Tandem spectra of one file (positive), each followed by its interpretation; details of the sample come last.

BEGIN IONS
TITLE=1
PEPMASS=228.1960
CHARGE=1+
67.055 18 C5H7+
69.071 20 C5H9+
81.071 40 C6H9+
83.086 52 C6H11+
93.071 13 C7H9+
95.086 100 C7H11+
97.065 13 C6H9O+
97.102 38 C7H13+
109.102 84 C8H13+
111.081 16 C7H11O+
119.086 21 C9H11+
123.117 13
133.102 24 C10H13+ (C3H13NO2 lost)
147.117 14 C11H15+ (C2H11NO2 lost)
151.149 12 C11H19+ (C2H7NO2 lost)
175.149 58 C13H19+ (2 H2O + NH3 lost)
193.159 18 C13H21O+ (H2O + NH3 lost)
210.186 57 C13H24NO+ (H2O lost)
END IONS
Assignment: The ion is C13H26NO2+. Class: Fatty Acyls. Confidence 1.00. Elutes at 336 s.

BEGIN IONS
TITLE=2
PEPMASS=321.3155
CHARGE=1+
57.071 27 C4H9+
67.055 21 C5H7+
69.071 61 C5H9+
71.086 24 C5H11+
81.071 61 C6H9+
83.086 92 C6H11+
85.102 18 C6H13+
95.086 85 C7H11+
97.102 100 C7H13+
109.102 62 C8H13+
111.117 55 C8H15+
121.102 34 C9H13+
123.117 39
135.117 40 C10H15+
137.133 17 C10H17+
149.133 25 C11H17+
303.305 35 C22H39+ (H2O lost)
321.316 57 C22H41O+ (precursor)
END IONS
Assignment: The ion is C22H41O+. Class: Fatty Acyls. Confidence 1.00. Elutes at 337 s.

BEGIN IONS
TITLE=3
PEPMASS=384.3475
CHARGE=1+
57.071 28 C4H9+
69.071 32 C5H9+
71.086 32 C5H11+
81.071 36 C6H9+
83.086 64 C6H11+
95.086 40 C7H11+
97.102 74 C7H13+
109.102 43 C8H13+
111.117 48 C8H15+
114.092 37 C6H12NO+
121.102 29 C9H13+
123.117 25
135.117 48 C10H15+
149.133 36 C11H17+
303.305 36
321.316 31 C22H41O+ (CH5NO2 lost)
324.326 100 C21H42NO+ (C2H4O2 lost)
338.342 48 C22H44NO+ (CH2O2 lost)
END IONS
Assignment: The ion is C23H46NO3+. Confidence 0.99. Elutes at 331 s.

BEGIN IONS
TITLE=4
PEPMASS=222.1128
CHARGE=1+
58.066 34 C3H8N+
59.074 4
60.082 2
81.019 5
90.977 24
91.055 5 C7H7+
94.027 4
119.050 61 C8H7O+
120.053 4
135.044 7 C8H7O2+ (C4H9NO lost)
149.024 12 C8H5O3+ (C4H11N lost)
163.039 20 C9H7O3+ (C3H9N lost)
163.075 2
164.043 2
178.123 69 C11H16NO+ (CO2 lost)
179.127 8
222.113 100 C12H16NO3+ (precursor)
END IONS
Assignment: The ion is C12H16NO3+. Confidence 1.00. Elutes at 335 s.
Structure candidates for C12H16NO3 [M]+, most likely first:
  C[N+](C)(C)CC(=O)c1ccc(C(=O)O)cc1 (in silico) (9%)
  C[N+](C)(C)C(C(=O)O)C(=O)c1ccccc1 (in silico) (7%)
  other (84%)

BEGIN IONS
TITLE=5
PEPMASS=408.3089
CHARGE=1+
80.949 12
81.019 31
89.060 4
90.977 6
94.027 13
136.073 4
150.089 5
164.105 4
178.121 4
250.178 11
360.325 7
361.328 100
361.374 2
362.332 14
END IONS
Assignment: No annotation. Elutes at 330 s.

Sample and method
MS platform: Q Exactive Plus
Run type: pooled QC
Title: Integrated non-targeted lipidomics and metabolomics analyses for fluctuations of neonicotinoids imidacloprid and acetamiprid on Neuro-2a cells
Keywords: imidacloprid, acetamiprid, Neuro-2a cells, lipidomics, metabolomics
